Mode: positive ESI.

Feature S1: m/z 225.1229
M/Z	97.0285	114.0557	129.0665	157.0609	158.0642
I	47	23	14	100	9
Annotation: Likely formula C11H16N2O3 ([M+H]+, ion C11H17N2O3+). Confidence 0.98. RT 2.6 min.
Structure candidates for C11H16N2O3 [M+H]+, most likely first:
Vinbarbital, CCC=C(C)C1(CC)C(=O)NC(=O)NC1=O, p=0.20
5-ethyl-5-(3-methylbut-2-enyl)-1,3-diazinane-2,4,6-trione, CCC1(CC=C(C)C)C(=O)NC(=O)NC1=O, p=0.04
5-ethyl-1-(1-methylcyclobutyl)-1,3-diazinane-2,4,6-trione, CCC1C(=O)NC(=O)N(C2(C)CCC2)C1=O, p=0.03
none of these, p=0.73
Fragment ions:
m/z 157.0609 C6H9N2O3+
m/z 129.0665 C5H9N2O2+
m/z 114.0557 C5H8NO2+
m/z 97.0285 C5H5O2+

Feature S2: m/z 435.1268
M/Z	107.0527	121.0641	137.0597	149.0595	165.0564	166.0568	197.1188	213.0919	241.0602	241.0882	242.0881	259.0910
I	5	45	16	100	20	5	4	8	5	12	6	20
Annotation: Likely formula C21H22O10 ([M+H]+, ion C21H23O10+). Confidence 0.92. RT 3.7 min.
Structure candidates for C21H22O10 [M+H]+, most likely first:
CC(C(=O)c1ccc(OC2OC(C(=O)O)C(O)C(O)C2O)cc1O)c1ccc(O)cc1, p=0.23
none of these, p=0.77
Fragment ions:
m/z 241.0882 C15H13O3+
m/z 213.0919 C14H13O2+
m/z 197.1188 C11H17O3+
m/z 165.0564 C9H9O3+
m/z 149.0595 C9H9O2+
m/z 137.0597 C8H9O2+
m/z 121.0641 C8H9O+

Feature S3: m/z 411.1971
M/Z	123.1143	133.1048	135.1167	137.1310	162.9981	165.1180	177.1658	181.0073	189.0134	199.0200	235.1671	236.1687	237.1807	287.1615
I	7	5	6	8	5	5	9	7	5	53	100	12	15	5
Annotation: Likely formula C19H32O8 ([M+Na]+, ion C19H32NaO8+). Confidence 0.90. RT 3.8 min.
Fragment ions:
m/z 237.1807 C13H26NaO2+
m/z 235.1671 C13H24NaO2+
m/z 135.1167 C10H15+

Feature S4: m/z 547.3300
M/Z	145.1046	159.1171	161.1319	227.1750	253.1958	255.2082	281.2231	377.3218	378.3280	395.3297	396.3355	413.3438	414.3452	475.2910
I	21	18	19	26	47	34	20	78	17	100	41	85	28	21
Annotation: Likely formula C28H50O8S ([M+H]+, ion C28H51O8S+). Confidence 0.93. RT 5.2 min.
Fragment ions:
m/z 475.2910 C28H43O4S+
m/z 413.3438 C25H49O2S+
m/z 395.3297 C25H47OS+
m/z 281.2231 C21H29+
m/z 255.2082 C19H27+
m/z 161.1319 C12H17+
m/z 159.1171 C12H15+
m/z 145.1046 C8H17S+

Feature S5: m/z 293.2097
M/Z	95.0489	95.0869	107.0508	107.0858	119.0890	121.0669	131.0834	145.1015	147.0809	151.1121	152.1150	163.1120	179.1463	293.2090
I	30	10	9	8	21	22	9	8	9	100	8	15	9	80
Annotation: Composition C18H29O3+; not identified further. Confidence 1.00. RT 5.8 min.
Structure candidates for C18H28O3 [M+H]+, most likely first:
FA 18:4+1O, CCC=CCC1C(=O)C=CC1CCCCCCCC(=O)O, p=0.13
none of these, p=0.87
Fragment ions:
m/z 293.2090 C18H29O3+ precursor
m/z 163.1120 C11H15O+
m/z 151.1121 C10H15O+
m/z 147.0809 C10H11O+
m/z 145.1015 C11H13+
m/z 107.0858 C8H11+
m/z 107.0508 C7H7O+
m/z 95.0869 C7H11+
m/z 95.0489 C6H7O+

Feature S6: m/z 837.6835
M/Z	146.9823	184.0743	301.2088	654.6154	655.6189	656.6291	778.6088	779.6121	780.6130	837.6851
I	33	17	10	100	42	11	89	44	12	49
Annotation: Likely formula C47H95N2O6P ([M+Na]+, ion C47H95N2NaO6P+). Confidence 0.96. RT 7.5 min.
Fragment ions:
m/z 837.6851 C47H95N2NaO6P+ precursor
m/z 778.6088 C44H86NNaO6P+

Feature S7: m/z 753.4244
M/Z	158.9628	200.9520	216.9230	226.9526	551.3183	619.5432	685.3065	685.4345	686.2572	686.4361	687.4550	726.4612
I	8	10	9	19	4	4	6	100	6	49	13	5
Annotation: Unassigned. RT 9.8 min.

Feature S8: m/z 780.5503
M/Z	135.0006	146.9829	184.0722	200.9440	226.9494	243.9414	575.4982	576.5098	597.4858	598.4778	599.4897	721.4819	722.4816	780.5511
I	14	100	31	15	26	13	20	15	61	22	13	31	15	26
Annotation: Likely formula C44H78NO8P ([M+H]+, ion C44H79NO8P+). Confidence 0.97. RT 12.1 min.
Fragment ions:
m/z 780.5511 C44H79NO8P+ precursor
m/z 722.4816 C40H69NO8P+
m/z 721.4819 C41H70O8P+
m/z 184.0722 C5H15NO4P+
m/z 146.9829 C4H4O4P+

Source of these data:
Source given for the study: animalia
Mass spectrometer: maXis
Preparation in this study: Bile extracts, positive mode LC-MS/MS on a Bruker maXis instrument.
Method: positive mode LC-MS/MS, maXis
Material: gallbladder
Study: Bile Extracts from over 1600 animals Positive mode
